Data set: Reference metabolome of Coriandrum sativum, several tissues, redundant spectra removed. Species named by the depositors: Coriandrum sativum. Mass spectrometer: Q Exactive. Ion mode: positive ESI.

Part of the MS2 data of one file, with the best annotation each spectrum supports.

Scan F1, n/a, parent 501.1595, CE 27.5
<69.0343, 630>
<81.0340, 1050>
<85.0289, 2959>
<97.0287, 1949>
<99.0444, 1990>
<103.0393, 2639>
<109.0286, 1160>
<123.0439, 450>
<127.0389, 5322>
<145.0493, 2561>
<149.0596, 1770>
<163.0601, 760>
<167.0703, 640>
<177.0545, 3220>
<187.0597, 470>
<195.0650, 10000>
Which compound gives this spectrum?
The ion is C22H29O13+.
Assigned peaks: 195.0650 C10H11O4+; 187.0597 C8H11O5+; 177.0545 C10H9O3+; 167.0703 C9H11O3+; 163.0601 C6H11O5+; 149.0596 C9H9O2+; 145.0493 C6H9O4+; 127.0389 C6H7O3+; 123.0439 C7H7O2+; 109.0286 C6H5O2+; 103.0393 C4H7O3+; 99.0444 C5H7O2+; 97.0287 C5H5O2+; 85.0289 C4H5O2+; 81.0340 C5H5O+; 69.0343 C4H5O+

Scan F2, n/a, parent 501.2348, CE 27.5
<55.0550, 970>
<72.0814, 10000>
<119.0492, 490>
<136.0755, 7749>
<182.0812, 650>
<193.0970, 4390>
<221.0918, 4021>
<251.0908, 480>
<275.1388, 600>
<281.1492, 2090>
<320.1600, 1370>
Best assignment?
Likely formula C25H32N4O7 ([M+H]+, ion C25H33N4O7+).
Assigned peaks: 320.1600 C16H22N3O4+; 281.1492 C14H21N2O4+; 275.1388 C15H19N2O3+; 221.0918 C11H13N2O3+; 193.0970 C10H13N2O2+; 182.0812 C9H12NO3+; 136.0755 C8H10NO+; 119.0492 C8H7O+; 72.0814 C4H10N+; 55.0550 C4H7+
Chance of each structure for C25H32N4O7 [M+H]+: CC(C)C(NC(=O)C(Cc1ccc(O)cc1)NC(=O)CN)C(=O)NC(Cc1ccc(O)cc1)C(=O)O (in silico), p=0.22; not listed, p=0.78

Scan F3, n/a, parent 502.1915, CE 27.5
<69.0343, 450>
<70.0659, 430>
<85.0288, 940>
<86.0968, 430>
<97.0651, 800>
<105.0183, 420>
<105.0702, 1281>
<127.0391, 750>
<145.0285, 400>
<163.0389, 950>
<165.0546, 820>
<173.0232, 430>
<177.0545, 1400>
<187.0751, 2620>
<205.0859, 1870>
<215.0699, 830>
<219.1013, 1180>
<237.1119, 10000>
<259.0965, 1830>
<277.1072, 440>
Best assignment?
Best ion formula, uncertain: C22H32NO12+.
Assigned peaks: 277.1072 C15H17O5+; 259.0965 C15H15O4+; 237.1119 C13H17O4+; 219.1013 C13H15O3+; 215.0699 C13H11O3+; 205.0859 C12H13O3+; 187.0751 C12H11O2+; 177.0545 C10H9O3+; 165.0546 C9H9O3+; 163.0389 C9H7O3+; 145.0285 C9H5O2+; 127.0391 C6H7O3+; 105.0702 C8H9+; 105.0183 C3H5O4+; 97.0651 C6H9O+; 85.0288 C4H5O2+; 69.0343 C4H5O+

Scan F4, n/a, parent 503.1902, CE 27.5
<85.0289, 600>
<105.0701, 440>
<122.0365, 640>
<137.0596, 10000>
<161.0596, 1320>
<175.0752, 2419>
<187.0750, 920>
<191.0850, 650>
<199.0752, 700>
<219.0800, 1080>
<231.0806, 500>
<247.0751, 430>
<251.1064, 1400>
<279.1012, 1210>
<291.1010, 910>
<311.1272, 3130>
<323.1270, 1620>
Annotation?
C26H32O11, seen as [M+H-H2O]+. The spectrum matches Dehydrodiconiferyl alcohol 4-O-beta-D-glucopyranoside, COc1cc(C2Oc3c(OC)cc(C=CCO)cc3C2CO)ccc1OC1OC(CO)C(O)C(O)C1O (MSI level 2). Stereochemistry is not determined. Compound class: 2-arylbenzofuran flavonoids.
Assigned peaks: 323.1270 C20H19O4+; 311.1272 C19H19O4+; 291.1010 C19H15O3+; 279.1012 C18H15O3+; 251.1064 C17H15O2+; 247.0751 C17H11O2+; 231.0806 C17H11O+; 219.0800 C16H11O+; 199.0752 C13H11O2+; 191.0850 C15H11+; 187.0750 C12H11O2+; 175.0752 C11H11O2+; 161.0596 C10H9O2+; 137.0596 C8H9O2+; 105.0701 C8H9+; 85.0289 C4H5O2+

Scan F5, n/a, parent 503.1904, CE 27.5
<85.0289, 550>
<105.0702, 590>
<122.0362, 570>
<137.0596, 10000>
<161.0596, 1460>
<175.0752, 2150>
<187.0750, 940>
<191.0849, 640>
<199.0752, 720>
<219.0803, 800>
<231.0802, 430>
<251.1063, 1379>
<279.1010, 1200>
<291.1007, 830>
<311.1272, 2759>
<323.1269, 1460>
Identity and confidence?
Level 2: Dehydrodiconiferyl alcohol 4-O-beta-D-glucopyranoside | C26H32O11 | [M+H-H2O]+ | COc1cc(C2Oc3c(OC)cc(C=CCO)cc3C2CO)ccc1OC1OC(CO)C(O)C(O)C1O Stereochemistry is not determined. Belongs to Phenylpropanoids and polyketides / 2-arylbenzofuran flavonoids.
Assigned peaks: 311.1272 C19H19O4+; 279.1010 C18H15O3+; 251.1063 C17H15O2+; 231.0802 C17H11O+; 219.0803 C16H11O+; 199.0752 C13H11O2+; 191.0849 C15H11+; 187.0750 C12H11O2+; 175.0752 C11H11O2+; 161.0596 C10H9O2+; 137.0596 C8H9O2+; 105.0702 C8H9+; 85.0289 C4H5O2+

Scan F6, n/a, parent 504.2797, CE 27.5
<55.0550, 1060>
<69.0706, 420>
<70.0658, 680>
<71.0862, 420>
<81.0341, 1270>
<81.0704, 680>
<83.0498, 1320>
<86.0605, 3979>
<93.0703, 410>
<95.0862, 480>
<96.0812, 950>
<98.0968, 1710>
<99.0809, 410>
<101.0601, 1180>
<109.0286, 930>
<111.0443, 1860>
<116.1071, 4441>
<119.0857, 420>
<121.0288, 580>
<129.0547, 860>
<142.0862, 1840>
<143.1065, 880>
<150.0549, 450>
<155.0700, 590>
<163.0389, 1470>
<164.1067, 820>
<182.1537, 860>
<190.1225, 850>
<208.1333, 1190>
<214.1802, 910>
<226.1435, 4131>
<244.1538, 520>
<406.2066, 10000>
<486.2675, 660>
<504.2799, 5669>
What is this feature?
The ion is best explained as C24H42NO10+.
Assigned peaks: 504.2799 C24H42NO10+ precursor; 406.2066 C18H32NO9+ loss of C6H10O; 244.1538 C12H22NO4+; 226.1435 C12H20NO3+; 214.1802 C12H24NO2+; 208.1333 C12H18NO2+; 190.1225 C12H16NO+; 182.1537 C11H20NO+; 164.1067 C10H14NO+; 163.0389 C9H7O3+; 155.0700 C8H11O3+; 150.0549 C8H8NO2+; 143.1065 C8H15O2+; 142.0862 C7H12NO2+; 129.0547 C6H9O3+; 121.0288 C7H5O2+; 119.0857 C9H11+; 116.1071 C6H14NO+; 111.0443 C6H7O2+; 109.0286 C6H5O2+; 101.0601 C5H9O2+; 99.0809 C6H11O+; 98.0968 C6H12N+; 96.0812 C6H10N+; 95.0862 C7H11+; 93.0703 C7H9+; 86.0605 C4H8NO+; 83.0498 C5H7O+; 81.0704 C6H9+; 81.0341 C5H5O+; 71.0862 C5H11+; 70.0658 C4H8N+; 69.0706 C5H9+; 55.0550 C4H7+

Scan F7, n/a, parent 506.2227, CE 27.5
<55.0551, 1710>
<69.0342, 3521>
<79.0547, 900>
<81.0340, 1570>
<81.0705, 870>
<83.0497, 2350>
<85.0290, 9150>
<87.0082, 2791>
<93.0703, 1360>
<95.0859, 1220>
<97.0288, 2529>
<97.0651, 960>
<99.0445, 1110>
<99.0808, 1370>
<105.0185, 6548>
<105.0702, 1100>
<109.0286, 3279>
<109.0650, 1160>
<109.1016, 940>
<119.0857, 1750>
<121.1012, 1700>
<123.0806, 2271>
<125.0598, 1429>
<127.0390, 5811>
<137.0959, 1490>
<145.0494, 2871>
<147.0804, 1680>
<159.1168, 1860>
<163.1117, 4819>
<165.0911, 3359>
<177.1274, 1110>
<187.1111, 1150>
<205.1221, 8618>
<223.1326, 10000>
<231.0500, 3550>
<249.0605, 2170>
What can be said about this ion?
Likely formula C22H32O12 ([M+NH4]+, ion C22H36NO12+).
Assigned peaks: 249.0605 C9H13O8+; 231.0500 C9H11O7+; 223.1326 C13H19O3+; 205.1221 C13H17O2+; 187.1111 C13H15O+; 177.1274 C12H17O+; 165.0911 C10H13O2+; 163.1117 C11H15O+; 159.1168 C12H15+; 147.0804 C10H11O+; 145.0494 C6H9O4+; 137.0959 C9H13O+; 127.0390 C6H7O3+; 125.0598 C7H9O2+; 123.0806 C8H11O+; 121.1012 C9H13+; 119.0857 C9H11+; 109.1016 C8H13+; 109.0650 C7H9O+; 109.0286 C6H5O2+; 105.0702 C8H9+; 105.0185 C3H5O4+; 99.0808 C6H11O+; 99.0445 C5H7O2+; 97.0651 C6H9O+; 97.0288 C5H5O2+; 95.0859 C7H11+; 93.0703 C7H9+; 87.0082 C3H3O3+; 85.0290 C4H5O2+; 83.0497 C5H7O+; 81.0705 C6H9+; 81.0340 C5H5O+; 79.0547 C6H7+; 69.0342 C4H5O+; 55.0551 C4H7+

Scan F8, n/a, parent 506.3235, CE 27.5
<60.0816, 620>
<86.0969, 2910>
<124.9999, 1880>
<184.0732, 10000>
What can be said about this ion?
lysophosphatidylcholine; LPC 17:2; C25H48NO7P; [M+H]+.
Assigned peaks: 184.0732 C5H15NO4P+; 124.9999 C2H6O4P+; 86.0969 C5H12N+; 60.0816 C3H10N+
